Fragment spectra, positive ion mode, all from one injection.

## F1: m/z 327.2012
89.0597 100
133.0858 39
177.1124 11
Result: Peaks explained: 133.0858 C6H13O3+, 89.0597 C4H9O2+. Ion formula C14H31O8+; adduct and structure open. Likely class: Organooxygen compounds. Estimated probability 1.00. Retention time: 2.2 min.

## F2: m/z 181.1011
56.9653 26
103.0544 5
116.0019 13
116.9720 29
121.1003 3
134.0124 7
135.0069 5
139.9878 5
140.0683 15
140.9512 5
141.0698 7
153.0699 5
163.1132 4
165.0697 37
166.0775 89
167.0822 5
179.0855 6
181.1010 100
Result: Fragment formulas: 165.0697 C13H9+, 103.0544 C8H7+. Ion formula C14H13+; adduct and structure open. Estimated probability 0.97. Retention time: 2.9 min.

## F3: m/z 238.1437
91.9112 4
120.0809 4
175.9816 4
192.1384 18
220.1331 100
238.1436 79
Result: Ion C13H20NO3+, likely [M+H]+ of C13H19NO3; structure open. Estimated probability 0.84. Retention time: 2.7 min.

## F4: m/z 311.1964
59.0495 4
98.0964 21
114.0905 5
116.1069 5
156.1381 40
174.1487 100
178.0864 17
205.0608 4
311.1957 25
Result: Assigned ions: 174.1487 C9H20NO2+, 156.1381 C9H18NO+. Best ion formula, uncertain: C16H27N2O4+. Estimated probability 0.75. Retention time: 2.7 min.
Possible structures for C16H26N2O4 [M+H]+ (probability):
  CC(O)CN(CC(C)O)CC(C)OC(=O)Nc1ccccc1 (in silico), p=0.15
  other, p=0.85

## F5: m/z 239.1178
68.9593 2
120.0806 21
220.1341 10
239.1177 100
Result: Ion C15H15N2O+, likely [M+H]+ of C15H14N2O; structure open. Estimated probability 0.90. Retention time: 2.7 min.

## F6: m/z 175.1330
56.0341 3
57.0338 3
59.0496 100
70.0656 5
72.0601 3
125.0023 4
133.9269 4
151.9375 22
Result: Ion C9H19O3+, likely [M+H]+ of C9H18O3; structure open. Estimated probability 0.96. Retention time: 2.9 min.
Possible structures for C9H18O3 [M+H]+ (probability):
  2,4,6-Triethyl-1,3,5-trioxane, CCC1OC(CC)OC(CC)O1, p=0.36
  other, p=0.64

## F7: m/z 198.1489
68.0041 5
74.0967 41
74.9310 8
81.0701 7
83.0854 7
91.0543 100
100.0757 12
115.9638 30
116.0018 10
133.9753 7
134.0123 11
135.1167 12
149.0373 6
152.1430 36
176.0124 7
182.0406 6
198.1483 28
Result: Assigned ions: 91.0543 C7H7+, 74.0967 C4H12N+. Ion formula C11H20NO2+; adduct and structure open. Estimated probability 0.96. Retention time: 3.5 min.

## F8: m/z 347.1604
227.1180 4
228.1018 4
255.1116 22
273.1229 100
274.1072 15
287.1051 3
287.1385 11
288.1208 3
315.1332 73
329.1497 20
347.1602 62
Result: Main product ions: 329.1497 C18H21N2O4+, 315.1332 C17H19N2O4+, 287.1385 C16H19N2O3+, 274.1072 C15H16NO4+, 273.1229 C15H17N2O3+. Ion formula C18H23N2O5+; adduct and structure open. Estimated probability 0.99. Retention time: 2.7 min.

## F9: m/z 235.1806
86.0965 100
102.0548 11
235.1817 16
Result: Ion C14H23N2O+, likely [M+H]+ of C14H22N2O; structure open. Likely class: Benzene and substituted derivatives. Estimated probability 0.99. Retention time: 2.3 min.

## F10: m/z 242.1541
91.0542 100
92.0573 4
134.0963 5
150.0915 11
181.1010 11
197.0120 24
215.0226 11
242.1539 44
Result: Assigned ions: 181.1010 C14H13+, 150.0915 C9H12NO+, 134.0963 C9H12N+, 91.0542 C7H7+. Ion formula C16H20NO+; adduct and structure open. Likely class: Benzene and substituted derivatives. Estimated probability 0.99. Retention time: 2.9 min.

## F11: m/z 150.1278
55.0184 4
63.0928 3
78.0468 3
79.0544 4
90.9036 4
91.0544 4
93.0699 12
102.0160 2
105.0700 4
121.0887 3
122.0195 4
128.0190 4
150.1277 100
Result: Fragments: 93.0699 C7H9+, 91.0544 C7H7+, 79.0544 C6H7+. Ion formula C10H16N+; adduct and structure open. Estimated probability 1.00. Retention time: 2.9 min.

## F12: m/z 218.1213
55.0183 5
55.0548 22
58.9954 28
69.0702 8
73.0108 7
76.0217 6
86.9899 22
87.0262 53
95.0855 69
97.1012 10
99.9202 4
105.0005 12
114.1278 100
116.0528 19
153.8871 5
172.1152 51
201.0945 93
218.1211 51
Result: Peaks explained: 201.0945 C10H17O2S+, 172.1152 C9H18NS+, 114.1278 C7H16N+, 95.0855 C7H11+, 87.0262 C4H7S+, 58.9954 C2H3S+. Ion C10H20NO2S+, likely [M+H]+ of C10H19NO2S; structure open. Likely class: Carboxylic acids and derivatives. Estimated probability 0.99. Retention time: 3.5 min.
Possible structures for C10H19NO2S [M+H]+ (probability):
  2-hexyl-1,3-thiazolidine-4-carboxylic acid, CCCCCCC1NC(C(=O)O)CS1, p=0.38
  other, p=0.62

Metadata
Sample origin: Homo sapiens
Instrument: Q Exactive
Preparation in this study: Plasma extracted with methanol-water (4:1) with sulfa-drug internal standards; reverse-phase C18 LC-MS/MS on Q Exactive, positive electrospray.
Run details: extract: methanol-water (4:1); clinical group: sleep deprivation; method: C18 positive mode Q Exactive; material: blood plasma; time: Visit2; sampling clock time: 23:15
Dataset: ONR Primary - Human-Plasma
Repository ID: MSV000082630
